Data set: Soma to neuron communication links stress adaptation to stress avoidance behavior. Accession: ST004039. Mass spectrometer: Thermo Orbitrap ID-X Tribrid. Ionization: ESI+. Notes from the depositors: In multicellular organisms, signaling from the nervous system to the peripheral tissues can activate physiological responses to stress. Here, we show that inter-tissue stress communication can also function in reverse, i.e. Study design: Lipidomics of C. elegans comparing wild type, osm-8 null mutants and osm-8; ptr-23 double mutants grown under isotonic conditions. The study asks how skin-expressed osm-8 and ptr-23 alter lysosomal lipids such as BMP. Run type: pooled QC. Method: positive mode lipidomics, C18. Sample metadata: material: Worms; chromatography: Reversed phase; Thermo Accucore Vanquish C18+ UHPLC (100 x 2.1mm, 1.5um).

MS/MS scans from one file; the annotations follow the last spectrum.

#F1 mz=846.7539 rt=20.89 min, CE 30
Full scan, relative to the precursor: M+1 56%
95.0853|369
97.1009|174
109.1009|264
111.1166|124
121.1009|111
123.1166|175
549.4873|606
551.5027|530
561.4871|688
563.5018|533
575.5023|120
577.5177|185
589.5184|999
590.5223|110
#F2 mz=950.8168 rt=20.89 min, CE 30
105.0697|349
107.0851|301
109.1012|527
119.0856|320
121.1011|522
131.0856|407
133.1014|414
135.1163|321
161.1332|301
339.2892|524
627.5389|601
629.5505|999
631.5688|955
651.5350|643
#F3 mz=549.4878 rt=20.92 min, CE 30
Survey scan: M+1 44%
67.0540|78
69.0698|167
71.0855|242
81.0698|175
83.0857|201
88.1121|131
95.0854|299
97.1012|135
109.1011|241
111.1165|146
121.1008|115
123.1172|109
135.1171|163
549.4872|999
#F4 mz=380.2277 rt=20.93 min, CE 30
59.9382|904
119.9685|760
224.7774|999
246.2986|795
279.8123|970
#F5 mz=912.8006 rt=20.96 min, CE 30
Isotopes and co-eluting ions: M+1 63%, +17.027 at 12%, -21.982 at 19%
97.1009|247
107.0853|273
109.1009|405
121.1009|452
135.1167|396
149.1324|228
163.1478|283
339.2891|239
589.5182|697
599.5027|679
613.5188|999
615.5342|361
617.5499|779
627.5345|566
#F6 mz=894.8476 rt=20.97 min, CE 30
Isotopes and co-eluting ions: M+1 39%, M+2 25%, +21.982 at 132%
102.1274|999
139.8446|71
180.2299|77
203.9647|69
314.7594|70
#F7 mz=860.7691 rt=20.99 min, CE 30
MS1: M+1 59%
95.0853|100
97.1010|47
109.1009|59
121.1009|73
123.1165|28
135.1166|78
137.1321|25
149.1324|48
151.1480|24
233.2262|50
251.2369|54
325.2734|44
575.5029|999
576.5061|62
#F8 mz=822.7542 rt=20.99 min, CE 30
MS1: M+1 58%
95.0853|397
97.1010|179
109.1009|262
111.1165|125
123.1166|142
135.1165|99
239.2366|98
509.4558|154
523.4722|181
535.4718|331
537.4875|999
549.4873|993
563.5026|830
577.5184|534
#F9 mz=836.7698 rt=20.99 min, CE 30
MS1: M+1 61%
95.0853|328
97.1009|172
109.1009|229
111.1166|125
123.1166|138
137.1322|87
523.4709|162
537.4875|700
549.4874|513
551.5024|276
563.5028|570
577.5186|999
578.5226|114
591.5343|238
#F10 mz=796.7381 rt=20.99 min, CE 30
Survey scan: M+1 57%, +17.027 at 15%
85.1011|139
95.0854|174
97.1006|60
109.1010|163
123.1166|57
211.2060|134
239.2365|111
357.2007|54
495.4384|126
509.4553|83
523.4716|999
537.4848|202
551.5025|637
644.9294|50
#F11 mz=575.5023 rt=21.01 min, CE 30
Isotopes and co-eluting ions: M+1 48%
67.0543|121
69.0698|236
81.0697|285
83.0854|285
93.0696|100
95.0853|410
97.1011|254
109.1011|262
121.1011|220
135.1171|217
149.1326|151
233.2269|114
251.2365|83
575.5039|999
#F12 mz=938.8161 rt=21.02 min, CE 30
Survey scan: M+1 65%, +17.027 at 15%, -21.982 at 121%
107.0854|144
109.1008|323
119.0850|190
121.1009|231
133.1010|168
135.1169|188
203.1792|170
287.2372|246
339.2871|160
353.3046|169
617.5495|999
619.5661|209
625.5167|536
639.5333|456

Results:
F1 (846.7539): [M+NH4]+ of TG 50:3, C53H96O6 (rule-based lipid annotation).
Fragment ions: 95.0853: C7H11+; 97.1009: C7H13+; 109.1009: C8H13+; 111.1166: C8H15+; 121.1009: C9H13+; 123.1166: C9H15+; 549.4873: C35H65O4+; 551.5027: C35H67O4+; 561.4871: C36H65O4+; 563.5018: C36H67O4+; 575.5023: C37H67O4+; 577.5177: C37H69O4+; 589.5184: C38H69O4+
F2 (950.8168): The ion is C61H108NO6+. Class: Glycerolipids.
Fragment ions: 105.0697: C8H9+; 107.0851: C8H11+; 109.1012: C8H13+; 119.0856: C9H11+; 121.1011: C9H13+; 131.0856: C10H11+; 133.1014: C10H13+; 135.1163: C10H15+; 339.2892: C21H39O3+; 629.5505: C41H73O4+; 631.5688: C44H73NO+•; 651.5350: C43H71O4+
F3 (549.4878): Ion C35H65O4+, likely [M+H-H2O]+ of C35H66O5; structure open. Class: Glycerolipids.
Fragment ions: 67.0540: C5H7+; 69.0698: C5H9+; 71.0855: C5H11+; 81.0698: C6H9+; 83.0857: C6H11+; 95.0854: C7H11+; 97.1012: C7H13+; 109.1011: C8H13+; 111.1165: C8H15+; 121.1008: C9H13+; 123.1172: C9H15+; 135.1171: C10H15+; 549.4872: C35H65O4+ precursor
F4 (380.2277): No annotation.
F5 (912.8006): The ion is C58H106NO6+. Class: Glycerolipids.
Fragment ions: 97.1009: C7H13+; 107.0853: C8H11+; 109.1009: C8H13+; 121.1009: C9H13+; 135.1167: C10H15+; 149.1324: C11H17+; 163.1478: C12H19+; 339.2891: C21H39O3+; 589.5182: C38H69O4+; 599.5027: C39H67O4+; 613.5188: C40H69O4+; 615.5342: C40H71O4+; 617.5499: C40H73O4+; 627.5345: C41H71O4+
F6 (894.8476): The ion is C56H112NO6+.
F7 (860.7691): Level 3: TG 51:3 | C54H98O6 | [M+NH4]+.
Fragment ions: 95.0853: C7H11+; 97.1010: C7H13+; 109.1009: C8H13+; 121.1009: C9H13+; 135.1166: C10H15+; 149.1324: C11H17+; 233.2262: C17H29+; 251.2369: C17H31O+; 325.2734: C20H37O3+; 575.5029: C37H67O4+
F8 (822.7542): [M+NH4]+ of TG 48:1, C51H96O6 (rule-based lipid annotation).
Fragment ions: 95.0853: C7H11+; 97.1010: C7H13+; 109.1009: C8H13+; 111.1165: C8H15+; 123.1166: C9H15+; 135.1165: C10H15+; 239.2366: C16H31O+; 509.4558: C32H61O4+; 523.4722: C33H63O4+; 535.4718: C34H63O4+; 537.4875: C34H65O4+; 549.4873: C35H65O4+; 563.5026: C36H67O4+; 577.5184: C37H69O4+
F9 (836.7698): Lipid: TG 49:1 (C52H98O6, [M+NH4]+).
Fragment ions: 95.0853: C7H11+; 97.1009: C7H13+; 109.1009: C8H13+; 111.1166: C8H15+; 123.1166: C9H15+; 137.1322: C10H17+; 523.4709: C33H63O4+; 537.4875: C34H65O4+; 549.4874: C35H65O4+; 551.5024: C35H67O4+; 563.5028: C36H67O4+; 577.5186: C37H69O4+; 591.5343: C38H71O4+
F10 (796.7381): [M+NH4]+ of TG 46:0, C49H94O6 (rule-based lipid annotation).
Fragment ions: 85.1011: C6H13+; 95.0854: C7H11+; 97.1006: C7H13+; 109.1010: C8H13+; 123.1166: C9H15+; 211.2060: C14H27O+; 239.2365: C16H31O+; 495.4384: C31H59O4+; 509.4553: C32H61O4+; 523.4716: C33H63O4+; 551.5025: C35H67O4+
F11 (575.5023): The ion is C37H67O4+. Co-elutes with F7, which gives this ion as a fragment: possibly formed in the source.
Fragment ions: 67.0543: C5H7+; 69.0698: C5H9+; 81.0697: C6H9+; 83.0854: C6H11+; 93.0696: C7H9+; 95.0853: C7H11+; 97.1011: C7H13+; 109.1011: C8H13+; 121.1011: C9H13+; 135.1171: C10H15+; 149.1326: C11H17+; 233.2269: C17H29+; 251.2365: C17H31O+; 575.5039: C37H67O4+ precursor
F12 (938.8161): Ion C60H108NO6+, likely [M+NH4]+ of C60H104O6; structure open. Class: Glycerolipids.
Fragment ions: 107.0854: C8H11+; 109.1008: C8H13+; 119.0850: C9H11+; 121.1009: C9H13+; 133.1010: C10H13+; 135.1169: C10H15+; 203.1792: C15H23+; 287.2372: C20H31O+; 353.3046: C22H41O3+; 617.5495: C40H73O4+; 619.5661: C40H75O4+; 625.5167: C41H69O4+; 639.5333: C42H71O4+
